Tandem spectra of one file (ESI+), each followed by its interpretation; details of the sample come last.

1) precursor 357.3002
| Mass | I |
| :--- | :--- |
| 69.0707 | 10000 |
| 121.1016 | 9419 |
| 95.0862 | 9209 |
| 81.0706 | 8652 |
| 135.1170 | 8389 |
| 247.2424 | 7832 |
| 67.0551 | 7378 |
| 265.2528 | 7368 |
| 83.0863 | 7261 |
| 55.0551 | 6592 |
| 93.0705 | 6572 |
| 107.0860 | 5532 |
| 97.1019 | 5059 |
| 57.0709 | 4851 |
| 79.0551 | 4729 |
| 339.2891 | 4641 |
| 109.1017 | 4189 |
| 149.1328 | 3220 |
C21H40O4, seen as [M+H]+: MG 18:1. CE 27.5.
Assigned peaks: m/z 55.0551 C4H7+; m/z 57.0709 C4H9+; m/z 67.0551 C5H7+; m/z 69.0707 C5H9+; m/z 79.0551 C6H7+; m/z 81.0706 C6H9+; m/z 83.0863 C6H11+; m/z 93.0705 C7H9+; m/z 95.0862 C7H11+; m/z 97.1019 C7H13+; m/z 107.0860 C8H11+; m/z 109.1017 C8H13+; m/z 121.1016 C9H13+; m/z 135.1170 C10H15+; m/z 149.1328 C11H17+; m/z 247.2424 C18H31+; m/z 265.2528 C18H33O+ (C3H8O3 lost); m/z 339.2891 C21H39O3+ (H2O lost)

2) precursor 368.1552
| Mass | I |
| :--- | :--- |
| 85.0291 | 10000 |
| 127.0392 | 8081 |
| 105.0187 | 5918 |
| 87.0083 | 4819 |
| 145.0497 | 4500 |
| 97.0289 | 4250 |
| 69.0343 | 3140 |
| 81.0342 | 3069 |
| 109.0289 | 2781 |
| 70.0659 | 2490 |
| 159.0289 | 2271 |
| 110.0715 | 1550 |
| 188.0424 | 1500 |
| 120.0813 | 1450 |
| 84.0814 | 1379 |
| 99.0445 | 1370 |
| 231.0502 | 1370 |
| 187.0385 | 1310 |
Composition C14H26NO10+; not identified further. Confidence 1.00. CE 27.5.
Assigned peaks: m/z 69.0343 C4H5O+; m/z 81.0342 C5H5O+; m/z 85.0291 C4H5O2+; m/z 87.0083 C3H3O3+; m/z 97.0289 C5H5O2+; m/z 99.0445 C5H7O2+; m/z 105.0187 C3H5O4+; m/z 109.0289 C6H5O2+; m/z 127.0392 C6H7O3+; m/z 145.0497 C6H9O4+; m/z 159.0289 C6H7O5+; m/z 187.0385 C11H7O3+

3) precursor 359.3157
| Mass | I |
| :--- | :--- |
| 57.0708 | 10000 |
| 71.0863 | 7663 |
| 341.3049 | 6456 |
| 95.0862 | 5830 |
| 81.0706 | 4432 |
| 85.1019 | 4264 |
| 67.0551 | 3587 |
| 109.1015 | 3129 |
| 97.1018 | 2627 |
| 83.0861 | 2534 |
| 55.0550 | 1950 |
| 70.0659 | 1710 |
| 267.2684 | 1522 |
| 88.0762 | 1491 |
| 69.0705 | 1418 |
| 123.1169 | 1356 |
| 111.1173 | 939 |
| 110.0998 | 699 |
No annotation. CE 27.5.

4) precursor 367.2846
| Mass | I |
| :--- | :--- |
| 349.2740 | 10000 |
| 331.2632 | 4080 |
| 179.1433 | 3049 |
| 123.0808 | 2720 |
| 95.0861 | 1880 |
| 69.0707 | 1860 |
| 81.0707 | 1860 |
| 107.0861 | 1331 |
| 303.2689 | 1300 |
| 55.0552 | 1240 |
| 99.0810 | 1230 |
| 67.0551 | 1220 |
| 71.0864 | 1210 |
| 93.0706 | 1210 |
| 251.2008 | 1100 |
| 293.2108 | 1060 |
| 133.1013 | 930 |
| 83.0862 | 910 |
Likely formula C22H38O4 ([M+H]+, ion C22H39O4+). Confidence 0.92. CE 27.5.
Assigned peaks: m/z 55.0552 C4H7+; m/z 67.0551 C5H7+; m/z 69.0707 C5H9+; m/z 71.0864 C5H11+; m/z 81.0707 C6H9+; m/z 83.0862 C6H11+; m/z 93.0706 C7H9+; m/z 95.0861 C7H11+; m/z 99.0810 C6H11O+; m/z 107.0861 C8H11+; m/z 123.0808 C8H11O+; m/z 133.1013 C10H13+; m/z 179.1433 C12H19O+; m/z 251.2008 C16H27O2+; m/z 293.2108 C18H29O3+ (C4H10O lost); m/z 303.2689 C21H35O+ (CH2O2 + H2O lost); m/z 331.2632 C22H35O2+ (2 H2O lost); m/z 349.2740 C22H37O3+ (H2O lost)

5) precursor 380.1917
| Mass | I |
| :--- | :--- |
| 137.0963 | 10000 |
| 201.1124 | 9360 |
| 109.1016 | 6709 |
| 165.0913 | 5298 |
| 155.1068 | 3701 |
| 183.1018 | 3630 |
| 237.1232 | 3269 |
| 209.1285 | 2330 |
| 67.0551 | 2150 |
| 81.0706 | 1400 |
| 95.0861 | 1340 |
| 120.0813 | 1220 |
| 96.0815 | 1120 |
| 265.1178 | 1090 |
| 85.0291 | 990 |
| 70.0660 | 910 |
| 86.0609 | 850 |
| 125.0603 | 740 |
Likely formula C16H26O9 ([M+NH4]+, ion C16H30NO9+). Confidence 0.96. CE 27.5.
Assigned peaks: m/z 67.0551 C5H7+; m/z 81.0706 C6H9+; m/z 85.0291 C4H5O2+; m/z 95.0861 C7H11+; m/z 109.1016 C8H13+; m/z 125.0603 C7H9O2+; m/z 137.0963 C9H13O+; m/z 155.1068 C9H15O2+; m/z 165.0913 C10H13O2+; m/z 183.1018 C10H15O3+; m/z 201.1124 C10H17O4+

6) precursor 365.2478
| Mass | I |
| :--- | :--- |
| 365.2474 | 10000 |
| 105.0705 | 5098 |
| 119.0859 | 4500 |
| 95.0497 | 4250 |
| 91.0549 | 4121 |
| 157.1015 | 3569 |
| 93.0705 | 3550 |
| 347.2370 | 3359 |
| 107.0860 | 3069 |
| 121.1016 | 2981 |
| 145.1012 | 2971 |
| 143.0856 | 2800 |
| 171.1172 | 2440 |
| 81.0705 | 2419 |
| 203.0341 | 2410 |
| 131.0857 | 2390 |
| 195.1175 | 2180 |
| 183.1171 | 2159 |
Composition C25H33O2+; not identified further. Confidence 1.00. CE 27.5.
Assigned peaks: m/z 81.0705 C6H9+; m/z 91.0549 C7H7+; m/z 93.0705 C7H9+; m/z 95.0497 C6H7O+; m/z 105.0705 C8H9+; m/z 107.0860 C8H11+; m/z 119.0859 C9H11+; m/z 121.1016 C9H13+; m/z 131.0857 C10H11+; m/z 143.0856 C11H11+; m/z 145.1012 C11H13+; m/z 157.1015 C12H13+; m/z 171.1172 C13H15+; m/z 183.1171 C14H15+; m/z 195.1175 C15H15+; m/z 347.2370 C25H31O+ (H2O lost); m/z 365.2474 C25H33O2+ precursor

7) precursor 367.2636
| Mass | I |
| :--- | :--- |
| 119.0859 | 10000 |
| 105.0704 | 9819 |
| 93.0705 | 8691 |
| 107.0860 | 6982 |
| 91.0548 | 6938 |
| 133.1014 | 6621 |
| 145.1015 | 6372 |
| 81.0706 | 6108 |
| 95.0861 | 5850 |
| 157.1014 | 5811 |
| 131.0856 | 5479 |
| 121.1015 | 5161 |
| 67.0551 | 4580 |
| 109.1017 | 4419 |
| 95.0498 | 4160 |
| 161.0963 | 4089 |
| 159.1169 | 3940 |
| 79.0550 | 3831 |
Composition C25H35O2+; not identified further. Class: Prenol lipids. Confidence 0.99. CE 27.5.
Assigned peaks: m/z 67.0551 C5H7+; m/z 79.0550 C6H7+; m/z 81.0706 C6H9+; m/z 91.0548 C7H7+; m/z 93.0705 C7H9+; m/z 95.0498 C6H7O+; m/z 95.0861 C7H11+; m/z 105.0704 C8H9+; m/z 107.0860 C8H11+; m/z 109.1017 C8H13+; m/z 119.0859 C9H11+; m/z 121.1015 C9H13+; m/z 131.0856 C10H11+; m/z 133.1014 C10H13+; m/z 145.1015 C11H13+; m/z 157.1014 C12H13+; m/z 159.1169 C12H15+; m/z 161.0963 C11H13O+
Ranked candidates: 0.19 CC(C=O)=CC=CC=C(C)C=CC=C(C)C=CC1C(C)=CC(O)CC1(C)C as [M+H]+; 0.08 CC(C=O)=CC=CC=C(C)C=CC=C(C)C=CC1(O)C(C)(C)CCCC1(C)O as [M+H-H2O]+; 0.73 something else

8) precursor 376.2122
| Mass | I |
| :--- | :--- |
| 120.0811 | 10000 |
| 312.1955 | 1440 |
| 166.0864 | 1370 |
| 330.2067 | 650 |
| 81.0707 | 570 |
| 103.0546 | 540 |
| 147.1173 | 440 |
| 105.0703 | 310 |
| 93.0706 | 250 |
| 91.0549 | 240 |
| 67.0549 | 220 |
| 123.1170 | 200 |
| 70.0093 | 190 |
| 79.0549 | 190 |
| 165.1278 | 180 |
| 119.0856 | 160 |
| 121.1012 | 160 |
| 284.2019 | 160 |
Likely formula C21H29NO5 ([M+H]+, ion C21H30NO5+). Confidence 0.93. CE 27.5.
Assigned peaks: m/z 81.0707 C6H9+; m/z 103.0546 C8H7+; m/z 120.0811 C8H10N+; m/z 147.1173 C11H15+; m/z 166.0864 C9H12NO2+; m/z 312.1955 C20H26NO2+ (CH2O2 + H2O lost); m/z 330.2067 C20H28NO3+ (CH2O2 lost)

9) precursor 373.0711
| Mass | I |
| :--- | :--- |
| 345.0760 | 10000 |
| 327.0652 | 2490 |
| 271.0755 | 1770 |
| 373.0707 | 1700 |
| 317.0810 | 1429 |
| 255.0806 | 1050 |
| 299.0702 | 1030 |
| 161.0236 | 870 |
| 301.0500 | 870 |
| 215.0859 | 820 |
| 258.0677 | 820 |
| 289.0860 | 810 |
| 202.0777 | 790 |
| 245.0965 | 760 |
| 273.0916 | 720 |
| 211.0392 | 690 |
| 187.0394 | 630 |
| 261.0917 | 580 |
Composition C22H13O6+; not identified further. Confidence 1.00. CE 27.5.
Assigned peaks: m/z 161.0236 C9H5O3+; m/z 187.0394 C11H7O3+; m/z 211.0392 C13H7O3+; m/z 255.0806 C19H11O+; m/z 271.0755 C19H11O2+; m/z 273.0916 C19H13O2+ (C3O4 lost); m/z 289.0860 C19H13O3+ (C3O3 lost); m/z 299.0702 C20H11O3+ (C2H2O3 lost); m/z 317.0810 C20H13O4+ (C2O2 lost); m/z 327.0652 C21H11O4+ (CH2O2 lost); m/z 345.0760 C21H13O5+ (CO lost); m/z 373.0707 C22H13O6+ precursor

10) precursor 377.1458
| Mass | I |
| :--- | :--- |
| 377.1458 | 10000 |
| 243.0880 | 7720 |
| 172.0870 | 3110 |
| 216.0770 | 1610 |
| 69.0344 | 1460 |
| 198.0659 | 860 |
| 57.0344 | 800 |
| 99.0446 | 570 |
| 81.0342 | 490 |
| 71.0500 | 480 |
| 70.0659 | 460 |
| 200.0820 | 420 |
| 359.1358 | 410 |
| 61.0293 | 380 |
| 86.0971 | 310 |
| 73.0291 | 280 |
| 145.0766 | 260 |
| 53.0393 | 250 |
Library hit: Riboflavin; C17H20N4O6; [M+H]+; Cc1cc2nc3c(=O)[nH]c(=O)nc-3n(CC(O)C(O)C(O)CO)c2cc1C. CE 27.5.
Assigned peaks: m/z 53.0393 C4H5+; m/z 57.0344 C3H5O+; m/z 61.0293 C2H5O2+; m/z 69.0344 C4H5O+; m/z 71.0500 C4H7O+; m/z 73.0291 C3H5O2+; m/z 81.0342 C5H5O+; m/z 99.0446 C5H7O2+; m/z 172.0870 C10H10N3+; m/z 198.0659 C11H8N3O+; m/z 200.0820 C11H10N3O+; m/z 216.0770 C11H10N3O2+; m/z 243.0880 C12H11N4O2+ (*n1c2nc(=O)[nH]c(=O)c-2nc2cc(C)c(C)cc21); m/z 359.1358 C17H19N4O5+ (H2O lost); m/z 377.1458 C17H21N4O6+ precursor

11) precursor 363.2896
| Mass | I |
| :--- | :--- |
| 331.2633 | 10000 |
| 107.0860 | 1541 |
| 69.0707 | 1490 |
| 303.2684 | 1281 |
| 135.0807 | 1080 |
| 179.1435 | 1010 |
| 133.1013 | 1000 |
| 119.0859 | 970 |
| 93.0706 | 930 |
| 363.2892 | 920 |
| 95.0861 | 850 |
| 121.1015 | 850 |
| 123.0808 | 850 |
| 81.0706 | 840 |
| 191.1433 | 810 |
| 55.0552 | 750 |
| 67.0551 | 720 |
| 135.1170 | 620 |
Likely formula C23H38O3 ([M+H]+, ion C23H39O3+). Confidence 0.87. CE 27.5.
Assigned peaks: m/z 55.0552 C4H7+; m/z 67.0551 C5H7+; m/z 69.0707 C5H9+; m/z 81.0706 C6H9+; m/z 93.0706 C7H9+; m/z 95.0861 C7H11+; m/z 107.0860 C8H11+; m/z 119.0859 C9H11+; m/z 121.1015 C9H13+; m/z 123.0808 C8H11O+; m/z 133.1013 C10H13+; m/z 135.0807 C9H11O+; m/z 135.1170 C10H15+; m/z 179.1435 C12H19O+; m/z 191.1433 C13H19O+; m/z 303.2684 C21H35O+ (C2H4O2 lost); m/z 331.2633 C22H35O2+ (CH4O lost); m/z 363.2892 C23H39O3+ precursor

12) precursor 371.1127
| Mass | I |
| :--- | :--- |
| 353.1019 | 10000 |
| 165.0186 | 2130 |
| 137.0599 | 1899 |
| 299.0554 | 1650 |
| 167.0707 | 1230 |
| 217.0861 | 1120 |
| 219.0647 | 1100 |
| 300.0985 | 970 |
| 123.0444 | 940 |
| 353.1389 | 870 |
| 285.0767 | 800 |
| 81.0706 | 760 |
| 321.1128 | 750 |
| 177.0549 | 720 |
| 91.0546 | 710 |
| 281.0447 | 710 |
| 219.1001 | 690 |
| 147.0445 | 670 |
Composition C20H19O7+; not identified further. Confidence 0.98. CE 27.5.
Assigned peaks: m/z 81.0706 C6H9+; m/z 91.0546 C7H7+; m/z 123.0444 C7H7O2+; m/z 137.0599 C8H9O2+; m/z 147.0445 C9H7O2+; m/z 165.0186 C8H5O4+; m/z 167.0707 C9H11O3+; m/z 177.0549 C10H9O3+; m/z 217.0861 C13H13O3+; m/z 219.0647 C12H11O4+; m/z 281.0447 C16H9O5+ (C4H10O2 lost); m/z 285.0767 C16H13O5+ (C4H6O2 lost); m/z 299.0554 C16H11O6+ (C4H8O lost); m/z 353.1019 C20H17O6+ (H2O lost)

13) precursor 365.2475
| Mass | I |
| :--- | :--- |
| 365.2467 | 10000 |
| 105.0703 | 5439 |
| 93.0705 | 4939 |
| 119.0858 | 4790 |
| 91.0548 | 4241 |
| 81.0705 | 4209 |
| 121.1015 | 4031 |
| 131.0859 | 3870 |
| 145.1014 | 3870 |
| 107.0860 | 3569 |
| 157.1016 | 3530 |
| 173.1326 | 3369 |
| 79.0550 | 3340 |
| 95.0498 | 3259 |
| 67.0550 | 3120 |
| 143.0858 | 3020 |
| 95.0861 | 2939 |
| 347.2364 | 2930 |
Composition C25H33O2+; not identified further. Confidence 1.00. CE 27.5.
Assigned peaks: m/z 67.0550 C5H7+; m/z 79.0550 C6H7+; m/z 81.0705 C6H9+; m/z 91.0548 C7H7+; m/z 93.0705 C7H9+; m/z 95.0498 C6H7O+; m/z 95.0861 C7H11+; m/z 105.0703 C8H9+; m/z 107.0860 C8H11+; m/z 119.0858 C9H11+; m/z 121.1015 C9H13+; m/z 131.0859 C10H11+; m/z 143.0858 C11H11+; m/z 145.1014 C11H13+; m/z 157.1016 C12H13+; m/z 173.1326 C13H17+; m/z 365.2467 C25H33O2+ precursor

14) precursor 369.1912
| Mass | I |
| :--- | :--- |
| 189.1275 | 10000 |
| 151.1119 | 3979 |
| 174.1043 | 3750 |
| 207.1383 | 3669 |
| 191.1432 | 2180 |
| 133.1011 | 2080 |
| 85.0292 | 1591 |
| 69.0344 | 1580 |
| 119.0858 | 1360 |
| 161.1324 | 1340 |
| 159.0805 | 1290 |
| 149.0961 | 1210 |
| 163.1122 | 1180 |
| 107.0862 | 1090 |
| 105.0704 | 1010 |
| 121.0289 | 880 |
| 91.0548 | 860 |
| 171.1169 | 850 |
Composition C19H29O7+; not identified further. Confidence 0.99. CE 27.5.
Assigned peaks: m/z 69.0344 C4H5O+; m/z 85.0292 C4H5O2+; m/z 91.0548 C7H7+; m/z 105.0704 C8H9+; m/z 107.0862 C8H11+; m/z 119.0858 C9H11+; m/z 121.0289 C7H5O2+; m/z 133.1011 C10H13+; m/z 149.0961 C10H13O+; m/z 151.1119 C10H15O+; m/z 159.0805 C11H11O+; m/z 161.1324 C12H17+; m/z 163.1122 C11H15O+; m/z 171.1169 C13H15+; m/z 174.1043 C12H14O+•; m/z 189.1275 C13H17O+; m/z 191.1432 C13H19O+; m/z 207.1383 C13H19O2+

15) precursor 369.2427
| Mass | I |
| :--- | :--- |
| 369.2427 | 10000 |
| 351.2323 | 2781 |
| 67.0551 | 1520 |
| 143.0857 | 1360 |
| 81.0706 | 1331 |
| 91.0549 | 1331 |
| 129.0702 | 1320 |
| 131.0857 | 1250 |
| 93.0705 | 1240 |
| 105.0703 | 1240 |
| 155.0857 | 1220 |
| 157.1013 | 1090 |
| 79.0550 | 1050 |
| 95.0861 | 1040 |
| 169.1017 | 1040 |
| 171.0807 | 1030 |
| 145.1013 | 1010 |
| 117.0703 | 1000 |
Composition C24H33O3+; not identified further. Confidence 0.99. CE 27.5.
Assigned peaks: m/z 67.0551 C5H7+; m/z 79.0550 C6H7+; m/z 81.0706 C6H9+; m/z 91.0549 C7H7+; m/z 93.0705 C7H9+; m/z 95.0861 C7H11+; m/z 105.0703 C8H9+; m/z 117.0703 C9H9+; m/z 129.0702 C10H9+; m/z 131.0857 C10H11+; m/z 143.0857 C11H11+; m/z 145.1013 C11H13+; m/z 155.0857 C12H11+; m/z 157.1013 C12H13+; m/z 169.1017 C13H13+; m/z 171.0807 C12H11O+; m/z 351.2323 C24H31O2+ (H2O lost); m/z 369.2427 C24H33O3+ precursor

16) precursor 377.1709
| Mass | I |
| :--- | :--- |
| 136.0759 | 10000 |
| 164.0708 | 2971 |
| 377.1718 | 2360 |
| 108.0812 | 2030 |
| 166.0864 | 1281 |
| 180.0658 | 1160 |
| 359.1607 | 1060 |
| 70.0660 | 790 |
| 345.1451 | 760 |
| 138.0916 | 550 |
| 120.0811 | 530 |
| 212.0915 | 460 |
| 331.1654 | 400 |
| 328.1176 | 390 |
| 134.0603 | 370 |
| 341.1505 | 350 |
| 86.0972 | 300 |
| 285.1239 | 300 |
Likely formula C19H24N2O6 ([M+H]+, ion C19H25N2O6+). Confidence 0.72. CE 27.5.
Assigned peaks: m/z 70.0660 C4H8N+; m/z 108.0812 C7H10N+; m/z 120.0811 C8H10N+; m/z 136.0759 C8H10NO+; m/z 138.0916 C8H12NO+; m/z 164.0708 C9H10NO2+; m/z 166.0864 C9H12NO2+; m/z 180.0658 C9H10NO3+; m/z 212.0915 C10H14NO4+; m/z 331.1654 C18H23N2O4+ (CH2O2 lost); m/z 345.1451 C18H21N2O5+ (CH4O lost); m/z 359.1607 C19H23N2O5+ (H2O lost); m/z 377.1718 C19H25N2O6+ precursor

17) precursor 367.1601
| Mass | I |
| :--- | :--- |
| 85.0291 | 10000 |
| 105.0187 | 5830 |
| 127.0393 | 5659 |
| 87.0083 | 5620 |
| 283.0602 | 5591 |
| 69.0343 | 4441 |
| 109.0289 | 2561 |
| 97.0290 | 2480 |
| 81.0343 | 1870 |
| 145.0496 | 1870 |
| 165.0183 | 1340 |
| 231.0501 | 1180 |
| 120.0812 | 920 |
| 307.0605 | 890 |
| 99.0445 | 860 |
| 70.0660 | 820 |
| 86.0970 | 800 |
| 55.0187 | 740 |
Likely formula C15H26O10 ([M+H]+, ion C15H27O10+). Confidence 0.96. CE 27.5.
Assigned peaks: m/z 55.0187 C3H3O+; m/z 69.0343 C4H5O+; m/z 81.0343 C5H5O+; m/z 85.0291 C4H5O2+; m/z 87.0083 C3H3O3+; m/z 97.0290 C5H5O2+; m/z 99.0445 C5H7O2+; m/z 105.0187 C3H5O4+; m/z 109.0289 C6H5O2+; m/z 127.0393 C6H7O3+; m/z 145.0496 C6H9O4+; m/z 165.0183 C8H5O4+
Ranked candidates for C15H26O10 [M+H]+: 0.15 CCCCOCCOC1OC(COC(=O)CC(=O)O)C(O)C(O)C1O (in silico); 0.85 something else

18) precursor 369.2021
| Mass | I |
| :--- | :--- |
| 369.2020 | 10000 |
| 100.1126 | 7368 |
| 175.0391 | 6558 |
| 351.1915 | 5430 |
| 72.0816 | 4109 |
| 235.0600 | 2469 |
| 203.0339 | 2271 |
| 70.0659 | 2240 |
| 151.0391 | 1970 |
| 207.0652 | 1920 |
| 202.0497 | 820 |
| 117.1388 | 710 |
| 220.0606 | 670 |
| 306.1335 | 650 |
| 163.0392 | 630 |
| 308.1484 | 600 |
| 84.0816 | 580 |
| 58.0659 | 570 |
Formula only (level 4): C18H28N2O6, [M+H]+. CE 27.5.
Assigned peaks: m/z 58.0659 C3H8N+; m/z 70.0659 C4H8N+; m/z 72.0816 C4H10N+; m/z 84.0816 C5H10N+; m/z 100.1126 C6H14N+; m/z 117.1388 C6H17N2+; m/z 151.0391 C8H7O3+; m/z 163.0392 C9H7O3+; m/z 175.0391 C10H7O3+; m/z 202.0497 C11H8NO3+; m/z 203.0339 C11H7O4+; m/z 207.0652 C11H11O4+; m/z 306.1335 C16H20NO5+ (C2H9NO lost); m/z 351.1915 C18H27N2O5+ (H2O lost); m/z 369.2020 C18H29N2O6+ precursor

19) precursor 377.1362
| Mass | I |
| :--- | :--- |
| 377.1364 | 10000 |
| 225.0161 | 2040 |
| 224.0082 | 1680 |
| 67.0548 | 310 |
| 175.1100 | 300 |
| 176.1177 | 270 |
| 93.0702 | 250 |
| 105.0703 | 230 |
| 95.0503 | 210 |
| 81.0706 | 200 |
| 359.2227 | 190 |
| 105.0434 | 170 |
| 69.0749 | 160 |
Likely formula C21H22O5 ([M+Na]+, ion C21H22NaO5+). Confidence 0.94. CE 27.5.
Assigned peaks: m/z 67.0548 C5H7+; m/z 81.0706 C6H9+; m/z 93.0702 C7H9+; m/z 95.0503 C6H7O+; m/z 105.0703 C8H9+; m/z 175.1100 C10H16NaO+; m/z 225.0161 C11H6NaO4+; m/z 377.1364 C21H22NaO5+ precursor
Ranked candidates for C21H22O5 [M+Na]+: 0.12 Notopterol, CC(C)=CC(O)CC(C)=CCOc1c2ccoc2cc2oc(=O)ccc12; 0.09 Lansiumarin C, C=C(C)C(O)CCC(C)=CCOc1c2occc2cc2ccc(=O)oc12; 0.06 CC=C(COc1c2ccoc2cc2oc(=O)ccc12)CC(O)C=C(C)C; 0.05 Epoxybergamottin, CC(=CCOc1c2ccoc2cc2oc(=O)ccc12)CCC1OC1(C)C; 0.05 CC(=CCOc1c2occc2cc2ccc(=O)oc12)CCC1OC1(C)C; 0.63 something else

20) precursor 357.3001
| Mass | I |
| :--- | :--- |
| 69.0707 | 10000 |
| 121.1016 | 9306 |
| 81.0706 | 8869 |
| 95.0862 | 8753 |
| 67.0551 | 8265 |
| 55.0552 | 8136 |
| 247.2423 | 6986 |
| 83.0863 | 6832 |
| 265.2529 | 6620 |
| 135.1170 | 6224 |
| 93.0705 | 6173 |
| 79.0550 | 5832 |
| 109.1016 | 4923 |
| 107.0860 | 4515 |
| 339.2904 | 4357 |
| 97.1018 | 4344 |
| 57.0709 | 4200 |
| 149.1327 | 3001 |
[M+H]+ of MG 18:1, C21H40O4; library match, given at the level the spectrum supports. CE 27.5.
Assigned peaks: m/z 55.0552 C4H7+; m/z 57.0709 C4H9+; m/z 67.0551 C5H7+; m/z 69.0707 C5H9+; m/z 79.0550 C6H7+; m/z 81.0706 C6H9+; m/z 83.0863 C6H11+; m/z 93.0705 C7H9+; m/z 95.0862 C7H11+; m/z 97.1018 C7H13+; m/z 107.0860 C8H11+; m/z 109.1016 C8H13+; m/z 121.1016 C9H13+; m/z 135.1170 C10H15+; m/z 149.1327 C11H17+; m/z 247.2423 C18H31+; m/z 265.2529 C18H33O+ (C3H8O3 lost); m/z 339.2904 C21H39O3+ (H2O lost)

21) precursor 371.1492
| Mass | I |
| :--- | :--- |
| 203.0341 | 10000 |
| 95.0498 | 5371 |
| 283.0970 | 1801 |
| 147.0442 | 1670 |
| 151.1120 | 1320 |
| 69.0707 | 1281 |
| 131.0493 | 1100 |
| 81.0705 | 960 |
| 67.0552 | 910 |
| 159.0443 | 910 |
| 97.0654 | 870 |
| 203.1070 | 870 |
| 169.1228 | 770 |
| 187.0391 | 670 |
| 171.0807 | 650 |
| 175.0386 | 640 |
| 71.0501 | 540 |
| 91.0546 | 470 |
Composition C21H23O6+; not identified further. Confidence 1.00. CE 27.5.
Assigned peaks: m/z 67.0552 C5H7+; m/z 69.0707 C5H9+; m/z 71.0501 C4H7O+; m/z 81.0705 C6H9+; m/z 91.0546 C7H7+; m/z 95.0498 C6H7O+; m/z 97.0654 C6H9O+; m/z 131.0493 C9H7O+; m/z 147.0442 C9H7O2+; m/z 151.1120 C10H15O+; m/z 159.0443 C10H7O2+; m/z 169.1228 C10H17O2+; m/z 171.0807 C12H11O+; m/z 175.0386 C10H7O3+; m/z 187.0391 C11H7O3+; m/z 203.0341 C11H7O4+; m/z 203.1070 C13H15O2+; m/z 283.0970 C17H15O4+ (C4H8O2 lost)

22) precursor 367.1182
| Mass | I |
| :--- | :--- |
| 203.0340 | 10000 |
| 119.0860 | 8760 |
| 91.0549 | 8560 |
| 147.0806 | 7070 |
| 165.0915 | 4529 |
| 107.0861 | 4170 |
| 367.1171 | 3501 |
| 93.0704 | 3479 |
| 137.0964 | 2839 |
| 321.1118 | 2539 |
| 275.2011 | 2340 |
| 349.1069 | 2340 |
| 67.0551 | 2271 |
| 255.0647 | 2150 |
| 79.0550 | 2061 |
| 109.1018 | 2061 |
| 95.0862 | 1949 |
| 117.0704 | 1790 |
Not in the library, but it fragments like 9-[[3-methyl-3-[(4-methyl-5-oxo-2H-furan-2-yl)methyl]oxiran-2-yl]methoxy]furo[3,2-g]chromen-7-one (CC1=CC(CC2(C)OC2COc2c3occc3cc3ccc(=O)oc23)OC1=O) offset by -15.9949 = -O. Formula C21H18O6, [M+H]+. The link is tentative. CE 27.5.
Assigned peaks: m/z 67.0551 C5H7+; m/z 79.0550 C6H7+; m/z 91.0549 C7H7+; m/z 93.0704 C7H9+; m/z 107.0861 C8H11+; m/z 117.0704 C9H9+; m/z 119.0860 C9H11+; m/z 137.0964 C9H13O+; m/z 147.0806 C10H11O+; m/z 165.0915 C10H13O2+; m/z 203.0340 C11H7O4+; m/z 321.1118 C20H17O4+ (CH2O2 lost); m/z 349.1069 C21H17O5+ (H2O lost); m/z 367.1171 C21H19O6+ precursor

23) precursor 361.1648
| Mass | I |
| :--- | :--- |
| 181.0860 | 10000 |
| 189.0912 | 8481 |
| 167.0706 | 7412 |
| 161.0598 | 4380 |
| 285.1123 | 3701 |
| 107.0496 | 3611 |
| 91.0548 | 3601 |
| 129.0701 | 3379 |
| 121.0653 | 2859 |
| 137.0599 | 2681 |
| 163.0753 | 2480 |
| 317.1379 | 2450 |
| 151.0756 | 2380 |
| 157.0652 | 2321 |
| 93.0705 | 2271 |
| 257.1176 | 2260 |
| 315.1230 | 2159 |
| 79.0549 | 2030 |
Ion C20H25O6+; neutral C20H24O6, RDBE 9; structure open. CE 27.5.
Assigned peaks: m/z 79.0549 C6H7+; m/z 91.0548 C7H7+; m/z 93.0705 C7H9+; m/z 107.0496 C7H7O+; m/z 121.0653 C8H9O+; m/z 129.0701 C10H9+; m/z 137.0599 C8H9O2+; m/z 151.0756 C9H11O2+; m/z 157.0652 C11H9O+; m/z 161.0598 C10H9O2+; m/z 163.0753 C10H11O2+; m/z 167.0706 C9H11O3+; m/z 181.0860 C10H13O3+; m/z 189.0912 C12H13O2+; m/z 257.1176 C16H17O3+; m/z 285.1123 C17H17O4+ (C3H8O2 lost); m/z 315.1230 C18H19O5+ (C2H6O lost); m/z 317.1379 C18H21O5+ (C2H4O lost)

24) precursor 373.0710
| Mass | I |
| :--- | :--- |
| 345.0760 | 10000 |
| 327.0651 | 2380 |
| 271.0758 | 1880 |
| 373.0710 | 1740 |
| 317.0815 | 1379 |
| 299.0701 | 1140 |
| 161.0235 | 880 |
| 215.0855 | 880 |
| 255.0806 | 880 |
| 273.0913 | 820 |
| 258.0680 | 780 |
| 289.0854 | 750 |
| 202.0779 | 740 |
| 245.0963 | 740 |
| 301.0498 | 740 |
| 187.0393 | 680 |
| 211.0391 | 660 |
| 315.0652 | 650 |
Composition C22H13O6+; not identified further. Confidence 1.00. CE 27.5.
Assigned peaks: m/z 161.0235 C9H5O3+; m/z 187.0393 C11H7O3+; m/z 211.0391 C13H7O3+; m/z 255.0806 C19H11O+; m/z 271.0758 C19H11O2+; m/z 273.0913 C19H13O2+ (C3O4 lost); m/z 299.0701 C20H11O3+ (C2H2O3 lost); m/z 315.0652 C20H11O4+ (C2H2O2 lost); m/z 317.0815 C20H13O4+ (C2O2 lost); m/z 327.0651 C21H11O4+ (CH2O2 lost); m/z 345.0760 C21H13O5+ (CO lost); m/z 373.0710 C22H13O6+ precursor

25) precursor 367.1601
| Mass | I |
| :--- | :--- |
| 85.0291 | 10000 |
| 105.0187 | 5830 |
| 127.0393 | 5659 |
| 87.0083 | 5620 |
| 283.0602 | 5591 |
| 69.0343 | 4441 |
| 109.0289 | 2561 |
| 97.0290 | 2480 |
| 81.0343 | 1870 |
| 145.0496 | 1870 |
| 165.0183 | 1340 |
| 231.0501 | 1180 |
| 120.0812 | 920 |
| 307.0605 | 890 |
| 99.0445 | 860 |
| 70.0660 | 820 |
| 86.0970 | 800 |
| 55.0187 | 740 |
Likely formula C15H26O10 ([M+H]+, ion C15H27O10+). Confidence 0.96. CE 27.5.
Assigned peaks: m/z 55.0187 C3H3O+; m/z 69.0343 C4H5O+; m/z 81.0343 C5H5O+; m/z 85.0291 C4H5O2+; m/z 87.0083 C3H3O3+; m/z 97.0290 C5H5O2+; m/z 99.0445 C5H7O2+; m/z 105.0187 C3H5O4+; m/z 109.0289 C6H5O2+; m/z 127.0393 C6H7O3+; m/z 145.0496 C6H9O4+; m/z 165.0183 C8H5O4+
Ranked candidates for C15H26O10 [M+H]+: 0.15 CCCCOCCOC1OC(COC(=O)CC(=O)O)C(O)C(O)C1O (in silico); 0.85 something else

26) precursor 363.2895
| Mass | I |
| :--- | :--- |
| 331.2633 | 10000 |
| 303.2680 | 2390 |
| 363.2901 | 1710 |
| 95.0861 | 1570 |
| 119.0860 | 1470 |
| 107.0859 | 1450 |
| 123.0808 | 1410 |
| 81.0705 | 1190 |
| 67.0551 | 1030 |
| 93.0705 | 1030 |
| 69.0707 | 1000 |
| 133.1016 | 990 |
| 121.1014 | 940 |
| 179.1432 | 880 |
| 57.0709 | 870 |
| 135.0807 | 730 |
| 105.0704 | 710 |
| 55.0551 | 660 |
Composition C23H39O3+; not identified further. Confidence 1.00. CE 27.5.
Assigned peaks: m/z 55.0551 C4H7+; m/z 57.0709 C4H9+; m/z 67.0551 C5H7+; m/z 69.0707 C5H9+; m/z 81.0705 C6H9+; m/z 93.0705 C7H9+; m/z 95.0861 C7H11+; m/z 105.0704 C8H9+; m/z 107.0859 C8H11+; m/z 119.0860 C9H11+; m/z 121.1014 C9H13+; m/z 123.0808 C8H11O+; m/z 133.1016 C10H13+; m/z 135.0807 C9H11O+; m/z 179.1432 C12H19O+; m/z 303.2680 C21H35O+ (C2H4O2 lost); m/z 331.2633 C22H35O2+ (CH4O lost); m/z 363.2901 C23H39O3+ precursor

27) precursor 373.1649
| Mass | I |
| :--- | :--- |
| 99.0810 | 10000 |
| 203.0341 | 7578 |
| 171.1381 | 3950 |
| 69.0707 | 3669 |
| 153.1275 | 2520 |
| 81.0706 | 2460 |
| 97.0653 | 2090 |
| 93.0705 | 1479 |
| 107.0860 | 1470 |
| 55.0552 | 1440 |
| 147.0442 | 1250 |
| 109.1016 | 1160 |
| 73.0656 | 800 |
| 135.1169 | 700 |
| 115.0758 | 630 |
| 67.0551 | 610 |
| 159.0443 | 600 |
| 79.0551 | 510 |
Likely formula C21H24O6 ([M+H]+, ion C21H25O6+). Confidence 1.00. CE 27.5.
Assigned peaks: m/z 55.0552 C4H7+; m/z 67.0551 C5H7+; m/z 69.0707 C5H9+; m/z 73.0656 C4H9O+; m/z 79.0551 C6H7+; m/z 81.0706 C6H9+; m/z 93.0705 C7H9+; m/z 97.0653 C6H9O+; m/z 99.0810 C6H11O+; m/z 107.0860 C8H11+; m/z 109.1016 C8H13+; m/z 115.0758 C6H11O2+; m/z 135.1169 C10H15+; m/z 147.0442 C9H7O2+; m/z 153.1275 C10H17O+; m/z 159.0443 C10H7O2+; m/z 171.1381 C10H19O2+; m/z 203.0341 C11H7O4+
Ranked candidates for C21H24O6 [M+H]+: 0.50 6',7'-Dihydroxybergamottin, CC(=CCOc1c2ccoc2cc2oc(=O)ccc12)CCC(O)C(C)(C)O; 0.04 CC(=CCOc1c2ccoc2cc2oc(=O)ccc12)C(O)CC(O)C(C)C (in silico); 0.46 something else

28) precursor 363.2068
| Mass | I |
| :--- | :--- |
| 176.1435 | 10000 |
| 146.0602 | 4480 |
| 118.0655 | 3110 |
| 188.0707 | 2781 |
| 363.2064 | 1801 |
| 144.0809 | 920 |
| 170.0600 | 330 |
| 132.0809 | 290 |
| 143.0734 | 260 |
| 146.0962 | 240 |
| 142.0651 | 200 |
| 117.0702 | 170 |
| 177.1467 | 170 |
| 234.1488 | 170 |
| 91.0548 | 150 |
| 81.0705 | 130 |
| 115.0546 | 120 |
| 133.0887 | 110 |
Best ion formula, uncertain: C23H27N2O2+. Confidence 0.83. CE 27.5.
Assigned peaks: m/z 118.0655 C8H8N+; m/z 144.0809 C10H10N+; m/z 146.0602 C9H8NO+; m/z 176.1435 C12H18N+; m/z 188.0707 C11H10NO2+; m/z 363.2064 C23H27N2O2+ precursor

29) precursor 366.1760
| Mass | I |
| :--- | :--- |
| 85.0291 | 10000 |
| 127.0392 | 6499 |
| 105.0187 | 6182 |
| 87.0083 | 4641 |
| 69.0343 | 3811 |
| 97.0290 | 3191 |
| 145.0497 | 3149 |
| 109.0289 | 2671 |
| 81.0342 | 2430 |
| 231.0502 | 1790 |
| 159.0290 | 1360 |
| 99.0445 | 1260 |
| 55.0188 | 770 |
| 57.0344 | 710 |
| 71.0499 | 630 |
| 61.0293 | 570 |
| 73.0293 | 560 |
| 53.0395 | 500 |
Likely formula C15H24O9 ([M+NH4]+, ion C15H28NO9+). Confidence 1.00. CE 27.5.
Assigned peaks: m/z 53.0395 C4H5+; m/z 55.0188 C3H3O+; m/z 57.0344 C3H5O+; m/z 61.0293 C2H5O2+; m/z 69.0343 C4H5O+; m/z 71.0499 C4H7O+; m/z 73.0293 C3H5O2+; m/z 81.0342 C5H5O+; m/z 85.0291 C4H5O2+; m/z 87.0083 C3H3O3+; m/z 97.0290 C5H5O2+; m/z 99.0445 C5H7O2+; m/z 105.0187 C3H5O4+; m/z 109.0289 C6H5O2+; m/z 127.0392 C6H7O3+; m/z 145.0497 C6H9O4+; m/z 159.0290 C6H7O5+
Ranked candidates for C15H24O9 [M+NH4]+: 0.43 CCC=CCCOC1OC(COC(=O)CC(=O)O)C(O)C(O)C1O; 0.57 something else

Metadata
Species named by the depositors: Ficus carica
Instrument: Q Exactive
Dataset: Reference metabolome of Ficus carica, several tissues, redundant spectra removed
